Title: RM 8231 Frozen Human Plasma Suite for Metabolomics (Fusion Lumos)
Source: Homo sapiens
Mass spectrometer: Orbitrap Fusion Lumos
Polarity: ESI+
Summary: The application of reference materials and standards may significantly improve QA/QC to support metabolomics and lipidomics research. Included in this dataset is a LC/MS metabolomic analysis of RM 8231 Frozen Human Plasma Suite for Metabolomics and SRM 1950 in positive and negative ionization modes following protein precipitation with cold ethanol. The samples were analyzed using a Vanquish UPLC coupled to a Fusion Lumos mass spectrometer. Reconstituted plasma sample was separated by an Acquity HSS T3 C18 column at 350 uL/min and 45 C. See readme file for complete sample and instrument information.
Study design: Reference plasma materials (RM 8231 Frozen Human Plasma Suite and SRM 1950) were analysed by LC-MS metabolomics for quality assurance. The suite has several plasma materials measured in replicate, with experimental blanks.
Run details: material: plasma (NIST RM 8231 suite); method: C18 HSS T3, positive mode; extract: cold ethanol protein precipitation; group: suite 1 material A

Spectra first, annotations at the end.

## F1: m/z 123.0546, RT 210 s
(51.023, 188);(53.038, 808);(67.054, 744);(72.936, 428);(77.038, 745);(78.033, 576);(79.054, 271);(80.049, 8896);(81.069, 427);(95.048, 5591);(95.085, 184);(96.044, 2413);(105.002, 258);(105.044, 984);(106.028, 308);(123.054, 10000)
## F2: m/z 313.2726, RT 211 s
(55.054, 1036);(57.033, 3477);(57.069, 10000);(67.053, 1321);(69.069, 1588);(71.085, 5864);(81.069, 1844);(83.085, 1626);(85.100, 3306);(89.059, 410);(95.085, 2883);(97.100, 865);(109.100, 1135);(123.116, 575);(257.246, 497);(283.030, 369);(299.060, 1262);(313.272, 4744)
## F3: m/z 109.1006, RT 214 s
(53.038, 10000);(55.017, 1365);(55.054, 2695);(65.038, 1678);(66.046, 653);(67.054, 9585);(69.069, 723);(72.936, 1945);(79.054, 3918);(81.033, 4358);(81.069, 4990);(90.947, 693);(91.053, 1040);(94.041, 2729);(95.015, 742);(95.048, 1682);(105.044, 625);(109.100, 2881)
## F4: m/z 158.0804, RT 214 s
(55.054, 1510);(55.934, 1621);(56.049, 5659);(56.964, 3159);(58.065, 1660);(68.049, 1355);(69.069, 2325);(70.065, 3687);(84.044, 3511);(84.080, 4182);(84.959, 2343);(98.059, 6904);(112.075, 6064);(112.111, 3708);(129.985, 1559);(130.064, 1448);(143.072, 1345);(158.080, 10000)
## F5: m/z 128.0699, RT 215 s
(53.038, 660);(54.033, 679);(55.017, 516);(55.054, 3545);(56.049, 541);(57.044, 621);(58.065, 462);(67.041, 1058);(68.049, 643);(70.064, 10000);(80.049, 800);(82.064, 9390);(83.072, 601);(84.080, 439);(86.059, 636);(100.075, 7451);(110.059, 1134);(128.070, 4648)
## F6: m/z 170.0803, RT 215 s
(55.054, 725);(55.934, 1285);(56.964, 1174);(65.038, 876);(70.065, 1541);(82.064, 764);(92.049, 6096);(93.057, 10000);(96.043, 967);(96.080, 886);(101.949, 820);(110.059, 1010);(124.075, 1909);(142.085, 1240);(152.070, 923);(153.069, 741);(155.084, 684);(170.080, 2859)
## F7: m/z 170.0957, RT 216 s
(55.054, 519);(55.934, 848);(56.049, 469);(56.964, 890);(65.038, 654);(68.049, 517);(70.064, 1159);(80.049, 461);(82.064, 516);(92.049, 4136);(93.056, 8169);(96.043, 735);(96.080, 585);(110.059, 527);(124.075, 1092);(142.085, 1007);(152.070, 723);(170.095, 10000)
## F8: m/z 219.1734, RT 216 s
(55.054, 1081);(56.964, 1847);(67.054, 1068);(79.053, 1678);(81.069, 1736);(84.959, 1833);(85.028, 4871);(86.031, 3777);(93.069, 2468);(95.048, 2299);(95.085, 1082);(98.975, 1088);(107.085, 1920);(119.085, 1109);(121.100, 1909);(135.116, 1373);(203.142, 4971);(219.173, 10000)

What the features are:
F1 (123.0546): Formula C6H6N2O, ion [M+H]+. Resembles Nicotinamide (NC(=O)c1cccnc1) but not peak for peak; possibly an isomer. Ambiguous: Isonicotinamide (NC(=O)c1ccncc1) fits too.
Peaks:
123.054 = C6H7N2O+ precursor
106.028 = C6H4NO+ loss of NH3
105.044 = C6H5N2+ loss of H2O
96.044 = C5H6NO+ loss of HCN
80.049 = C5H6N+ loss of HNCO
78.033 = C5H4N+ loss of CH3NO
53.038 = C4H5+ loss of C2H2N2O
F2 (313.2726): Ion formula C19H37O3+; adduct and structure open. Likely class: Glycerolipids.
Peaks:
313.272 = C19H37O3+ precursor
257.246 = C16H33O2+ loss of C3H4O
123.116 = C9H15+
109.100 = C8H13+
97.100 = C7H13+
95.085 = C7H11+
85.100 = C6H13+
83.085 = C6H11+
81.069 = C6H9+
71.085 = C5H11+
69.069 = C5H9+
67.053 = C5H7+
57.069 = C4H9+
57.033 = C3H5O+
55.054 = C4H7+
F3 (109.1006): Ion formula C8H13+; adduct and structure open. Confidence 1.00.
Peaks:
109.100 = C8H13+ precursor
81.069 = C6H9+ loss of C2H4
79.054 = C6H7+ loss of C2H6
69.069 = C5H9+ loss of C3H4
67.054 = C5H7+ loss of C3H6
65.038 = C5H5+ loss of C3H8
55.054 = C4H7+ loss of C4H6
53.038 = C4H5+ loss of C4H8
F4 (158.0804): C7H12NO3+; most likely C7H11NO3 as [M+H]+. No structure assigned.
Peaks:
158.080 = C7H12NO3+ precursor
112.075 = C6H10NO+ loss of CH2O2
98.059 = C5H8NO+ loss of C2H4O2
84.080 = C5H10N+ loss of C2H2O3
84.044 = C4H6NO+ loss of C3H6O2
70.065 = C4H8N+ loss of C3H4O3
69.069 = C5H9+ loss of C2H3NO3
68.049 = C4H6N+ loss of C3H6O3
58.065 = C3H8N+
56.049 = C3H6N+
55.054 = C4H7+
F5 (128.0699): Ion formula C6H10NO2+; adduct and structure open. Confidence 0.99.
Peaks:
128.070 = C6H10NO2+ precursor
110.059 = C6H8NO+ loss of H2O
100.075 = C5H10NO+ loss of CO
86.059 = C4H8NO+ loss of C2H2O
84.080 = C5H10N+ loss of CO2
82.064 = C5H8N+ loss of CH2O2
80.049 = C5H6N+ loss of CH4O2
70.064 = C4H8N+ loss of C2H2O2
68.049 = C4H6N+ loss of C2H4O2
58.065 = C3H8N+ loss of C3H2O2
56.049 = C3H6N+ loss of C3H4O2
55.054 = C4H7+ loss of C2H3NO2
55.017 = C3H3O+ loss of C3H7NO
54.033 = C3H4N+ loss of C3H6O2
53.038 = C4H5+ loss of C2H5NO2
F6 (170.0803): C8H12NO3+; most likely C8H11NO3 as [M+H]+. No structure assigned.
Chance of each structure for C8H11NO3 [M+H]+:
12% pyridoxine, Cc1ncc(CO)c(CO)c1O
6% 2-hydroxy-1-[1-(2-hydroxyethyl)pyrrol-2-yl]ethanone, O=C(CO)c1cccn1CCO
4% 7-(hydroxymethyl)-2,3-dihydro-1H-pyrrolizine-1,2-diol, OCc1ccn2c1C(O)C(O)C2
78% not listed
Peaks:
170.080 = C8H12NO3+ precursor
152.070 = C8H10NO2+ loss of H2O
142.085 = C7H12NO2+ loss of CO
124.075 = C7H10NO+ loss of CH2O2
110.059 = C6H8NO+ loss of C2H4O2
96.080 = C6H10N+ loss of C2H2O3
96.043 = C5H6NO+ loss of C3H6O2
93.057 = C6H7N+•
92.049 = C6H6N+ loss of C2H6O3
82.064 = C5H8N+ loss of C3H4O3
70.065 = C4H8N+
65.038 = C5H5+
55.054 = C4H7+
F7 (170.0957): Ion formula C12H12N+; adduct and structure open. Likely class: Benzene and substituted derivatives. Confidence 1.00.
Peaks:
170.095 = C12H12N+ precursor
93.056 = C6H7N+•
92.049 = C6H6N+ loss of C6H6
82.064 = C5H8N+ loss of C7H4
80.049 = C5H6N+ loss of C7H6
70.064 = C4H8N+
68.049 = C4H6N+
65.038 = C5H5+
56.049 = C3H6N+
55.054 = C4H7+
F8 (219.1734): Ion formula C15H23O+; adduct and structure open.
Peaks:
219.173 = C15H23O+ precursor
203.142 = C14H19O+ loss of CH4
135.116 = C10H15+ loss of C5H8O
121.100 = C9H13+ loss of C6H10O
119.085 = C9H11+
107.085 = C8H11+
95.085 = C7H11+
95.048 = C6H7O+
93.069 = C7H9+
81.069 = C6H9+
79.053 = C6H7+
67.054 = C5H7+
55.054 = C4H7+
